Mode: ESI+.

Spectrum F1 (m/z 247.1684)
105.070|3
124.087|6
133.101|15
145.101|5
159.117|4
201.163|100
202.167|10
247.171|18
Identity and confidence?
Ion C16H23O2+, likely [M+H]+ of C16H22O2; structure open. Eluted at 459 s.
Annotated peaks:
  m/z 133.101 C10H13+
  m/z 145.101 C11H13+
  m/z 159.117 C12H15+ (C4H8O2 lost)
  m/z 201.163 C15H21+ (CH2O2 lost)
  m/z 247.171 C16H23O2+ precursor
Candidates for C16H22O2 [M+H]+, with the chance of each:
  2-[4-[(1R,2R)-2-methylcyclohexyl]phenyl]propanoic acid, CC(C(=O)O)c1ccc(C2CCCCC2C)cc1 0.12
  something else 0.88

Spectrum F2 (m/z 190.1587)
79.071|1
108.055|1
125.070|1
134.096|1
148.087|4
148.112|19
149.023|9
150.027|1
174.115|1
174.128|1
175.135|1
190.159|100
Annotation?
Ion formula C13H20N+; adduct and structure open. Eluted at 531 s.
Annotated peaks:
  m/z 134.096 C9H12N+ (C4H8 lost)
  m/z 148.112 C10H14N+ (C3H6 lost)
  m/z 174.128 C12H16N+ (CH4 lost)
  m/z 190.159 C13H20N+ precursor

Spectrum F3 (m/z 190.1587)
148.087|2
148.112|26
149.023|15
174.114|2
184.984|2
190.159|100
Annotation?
Ion formula C13H20N+; adduct and structure open. Eluted at 499 s.
Annotated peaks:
  m/z 148.112 C10H14N+ (C3H6 lost)
  m/z 190.159 C13H20N+ precursor
Candidates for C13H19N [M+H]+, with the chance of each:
  3,3-dimethyl-6-propan-2-yl-1,2-dihydroindole, CC(C)c1ccc2c(c1)NCC2(C)C 0.04
  2-methyl-8-propan-2-yl-1,2,3,4-tetrahydroquinoline, CC1CCc2cccc(C(C)C)c2N1 0.04
  3,3-dimethyl-7-propan-2-yl-1,2-dihydroindole, CC(C)c1cccc2c1NCC2(C)C 0.04
  something else 0.88

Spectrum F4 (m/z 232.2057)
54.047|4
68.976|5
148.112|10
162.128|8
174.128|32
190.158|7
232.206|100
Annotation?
Ion C16H26N+, likely [M+H]+ of C16H25N; structure open. Eluted at 526 s.
Annotated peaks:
  m/z 148.112 C10H14N+ (C6H12 lost)
  m/z 162.128 C11H16N+ (C5H10 lost)
  m/z 174.128 C12H16N+ (C4H10 lost)
  m/z 190.158 C13H20N+ (C3H6 lost)
  m/z 232.206 C16H26N+ precursor

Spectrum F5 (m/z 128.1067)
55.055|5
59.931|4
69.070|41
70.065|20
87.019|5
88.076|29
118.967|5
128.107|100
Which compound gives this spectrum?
Ion formula C7H14NO+; adduct and structure open. Eluted at 563 s.
Annotated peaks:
  m/z 55.055 C4H7+ (C3H7NO lost)
  m/z 69.070 C5H9+ (C2H5NO lost)
  m/z 70.065 C4H8N+ (C3H6O lost)
  m/z 88.076 C4H10NO+ (C3H4 lost)
  m/z 128.107 C7H14NO+ precursor
Candidates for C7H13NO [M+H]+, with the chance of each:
  1-acetylpiperidine, CC(=O)N1CCCCC1 0.13
  something else 0.87

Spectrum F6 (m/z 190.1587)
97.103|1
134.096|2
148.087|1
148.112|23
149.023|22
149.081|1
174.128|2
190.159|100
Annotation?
Ion formula C13H20N+; adduct and structure open. Eluted at 520 s.
Annotated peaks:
  m/z 134.096 C9H12N+ (C4H8 lost)
  m/z 148.112 C10H14N+ (C3H6 lost)
  m/z 174.128 C12H16N+ (CH4 lost)
  m/z 190.159 C13H20N+ precursor
Candidates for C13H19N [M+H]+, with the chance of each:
  3,3-dimethyl-6-propan-2-yl-1,2-dihydroindole, CC(C)c1ccc2c(c1)NCC2(C)C 0.04
  2-methyl-8-propan-2-yl-1,2,3,4-tetrahydroquinoline, CC1CCc2cccc(C(C)C)c2N1 0.04
  3,3-dimethyl-7-propan-2-yl-1,2-dihydroindole, CC(C)c1cccc2c1NCC2(C)C 0.04
  something else 0.88

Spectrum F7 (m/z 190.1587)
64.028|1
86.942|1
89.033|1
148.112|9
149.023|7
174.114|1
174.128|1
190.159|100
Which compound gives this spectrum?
Ion formula C13H20N+; adduct and structure open. Eluted at 573 s.
Annotated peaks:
  m/z 148.112 C10H14N+ (C3H6 lost)
  m/z 174.128 C12H16N+ (CH4 lost)
  m/z 190.159 C13H20N+ precursor

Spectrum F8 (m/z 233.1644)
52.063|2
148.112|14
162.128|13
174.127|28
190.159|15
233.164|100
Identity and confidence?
Ion formula C14H21N2O+; adduct and structure open. Eluted at 554 s.
Annotated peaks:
  m/z 148.112 C10H14N+ (C4H7NO lost)
  m/z 162.128 C11H16N+ (C3H5NO lost)
  m/z 174.127 C12H16N+ (C2H5NO lost)
  m/z 190.159 C13H20N+ (HNCO lost)
  m/z 233.164 C14H21N2O+ precursor

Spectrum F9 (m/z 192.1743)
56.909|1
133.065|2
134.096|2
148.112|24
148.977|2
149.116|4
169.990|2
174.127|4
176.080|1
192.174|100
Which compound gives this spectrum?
Ion formula C13H22N+; adduct and structure open. Eluted at 520 s.
Annotated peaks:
  m/z 134.096 C9H12N+ (C4H10 lost)
  m/z 148.112 C10H14N+ (C3H8 lost)
  m/z 192.174 C13H22N+ precursor

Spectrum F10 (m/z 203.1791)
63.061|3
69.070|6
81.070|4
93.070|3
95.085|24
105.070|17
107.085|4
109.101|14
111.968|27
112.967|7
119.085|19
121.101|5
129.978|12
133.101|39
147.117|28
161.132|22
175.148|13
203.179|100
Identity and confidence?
Ion formula C15H23+; adduct and structure open. Eluted at 449 s.
Annotated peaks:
  m/z 69.070 C5H9+
  m/z 81.070 C6H9+
  m/z 93.070 C7H9+
  m/z 95.085 C7H11+
  m/z 105.070 C8H9+ (C7H14 lost)
  m/z 107.085 C8H11+ (C7H12 lost)
  m/z 109.101 C8H13+ (C7H10 lost)
  m/z 119.085 C9H11+ (C6H12 lost)
  m/z 121.101 C9H13+ (C6H10 lost)
  m/z 133.101 C10H13+ (C5H10 lost)
  m/z 147.117 C11H15+ (C4H8 lost)
  m/z 161.132 C12H17+ (C3H6 lost)
  m/z 175.148 C13H19+ (C2H4 lost)
  m/z 203.179 C15H23+ precursor

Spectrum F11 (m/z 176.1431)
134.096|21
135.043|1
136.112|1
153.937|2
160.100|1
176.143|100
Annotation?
Ion formula C12H18N+; adduct and structure open. Eluted at 497 s.
Annotated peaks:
  m/z 134.096 C9H12N+ (C3H6 lost)
  m/z 136.112 C9H14N+ (C3H4 lost)
  m/z 176.143 C12H18N+ precursor

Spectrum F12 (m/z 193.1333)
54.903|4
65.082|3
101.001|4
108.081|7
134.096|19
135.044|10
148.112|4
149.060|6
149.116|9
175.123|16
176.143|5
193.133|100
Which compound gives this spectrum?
Ion C11H17N2O+, likely [M+H]+ of C11H16N2O; structure open. Eluted at 561 s.
Annotated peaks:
  m/z 108.081 C7H10N+ (C4H7NO lost)
  m/z 134.096 C9H12N+ (C2H5NO lost)
  m/z 148.112 C10H14N+ (CH3NO lost)
  m/z 175.123 C11H15N2+ (H2O lost)
  m/z 193.133 C11H17N2O+ precursor

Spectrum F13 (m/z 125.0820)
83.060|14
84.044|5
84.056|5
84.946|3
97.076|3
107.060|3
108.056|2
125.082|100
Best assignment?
Ion formula C5H9N4+; adduct and structure open. Eluted at 689 s.
Annotated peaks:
  m/z 83.060 C4H7N2+ (CH2N2 lost)
  m/z 84.056 C3H6N3+ (C2H3N lost)
  m/z 108.056 C5H6N3+ (NH3 lost)
  m/z 125.082 C5H9N4+ precursor

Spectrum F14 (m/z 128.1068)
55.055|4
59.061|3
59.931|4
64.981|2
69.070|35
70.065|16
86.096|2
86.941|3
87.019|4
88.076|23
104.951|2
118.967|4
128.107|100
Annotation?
Ion formula C7H14NO+; adduct and structure open. Eluted at 552 s.
Annotated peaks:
  m/z 55.055 C4H7+ (C3H7NO lost)
  m/z 69.070 C5H9+ (C2H5NO lost)
  m/z 70.065 C4H8N+ (C3H6O lost)
  m/z 86.096 C5H12N+ (C2H2O lost)
  m/z 88.076 C4H10NO+ (C3H4 lost)
  m/z 128.107 C7H14NO+ precursor
Candidates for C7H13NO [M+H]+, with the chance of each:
  1-acetylpiperidine, CC(=O)N1CCCCC1 0.13
  something else 0.87

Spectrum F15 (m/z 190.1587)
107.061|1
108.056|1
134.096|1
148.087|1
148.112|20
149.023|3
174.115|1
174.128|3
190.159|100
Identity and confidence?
Ion formula C13H20N+; adduct and structure open. Eluted at 552 s.
Annotated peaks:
  m/z 134.096 C9H12N+ (C4H8 lost)
  m/z 148.112 C10H14N+ (C3H6 lost)
  m/z 174.128 C12H16N+ (CH4 lost)
  m/z 190.159 C13H20N+ precursor

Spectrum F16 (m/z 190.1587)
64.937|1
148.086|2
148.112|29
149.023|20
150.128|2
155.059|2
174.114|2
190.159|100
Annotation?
Ion formula C13H20N+; adduct and structure open. Eluted at 488 s.
Annotated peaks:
  m/z 148.112 C10H14N+ (C3H6 lost)
  m/z 150.128 C10H16N+ (C3H4 lost)
  m/z 190.159 C13H20N+ precursor
Candidates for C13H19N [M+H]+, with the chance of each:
  3,3-dimethyl-6-propan-2-yl-1,2-dihydroindole, CC(C)c1ccc2c(c1)NCC2(C)C 0.04
  2-methyl-8-propan-2-yl-1,2,3,4-tetrahydroquinoline, CC1CCc2cccc(C(C)C)c2N1 0.04
  3,3-dimethyl-7-propan-2-yl-1,2-dihydroindole, CC(C)c1cccc2c1NCC2(C)C 0.04
  something else 0.88

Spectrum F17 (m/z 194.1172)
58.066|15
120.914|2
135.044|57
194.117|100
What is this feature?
Ion C11H16NO2+, likely [M+H]+ of C11H15NO2; structure open. Eluted at 748 s.
Annotated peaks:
  m/z 58.066 C3H8N+
  m/z 135.044 C8H7O2+ (C3H9N lost)
  m/z 194.117 C11H16NO2+ precursor
Candidates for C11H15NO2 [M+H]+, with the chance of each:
  1,3-Benzodioxolylbutanamine, CCC(N)Cc1ccc2c(c1)OCO2 0.12
  CNC(C)Cc1cccc(C(=O)O)c1 (in silico) 0.06
  3-[[ethyl(methyl)amino]methyl]benzoic acid, CCN(C)Cc1cccc(C(=O)O)c1 0.06
  something else 0.76

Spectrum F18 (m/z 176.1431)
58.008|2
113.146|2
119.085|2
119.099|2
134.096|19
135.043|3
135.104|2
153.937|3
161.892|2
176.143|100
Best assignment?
Ion formula C12H18N+; adduct and structure open. Eluted at 464 s.
Annotated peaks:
  m/z 119.085 C9H11+ (C3H7N lost)
  m/z 134.096 C9H12N+ (C3H6 lost)
  m/z 135.104 C9H13N+•
  m/z 176.143 C12H18N+ precursor

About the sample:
Species: Rattus
MS platform: Q Exactive
Preparation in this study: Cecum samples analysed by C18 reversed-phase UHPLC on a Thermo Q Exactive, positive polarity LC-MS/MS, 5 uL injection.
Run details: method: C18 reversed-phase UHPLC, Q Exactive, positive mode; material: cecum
Study: SEED - Rat Cecum
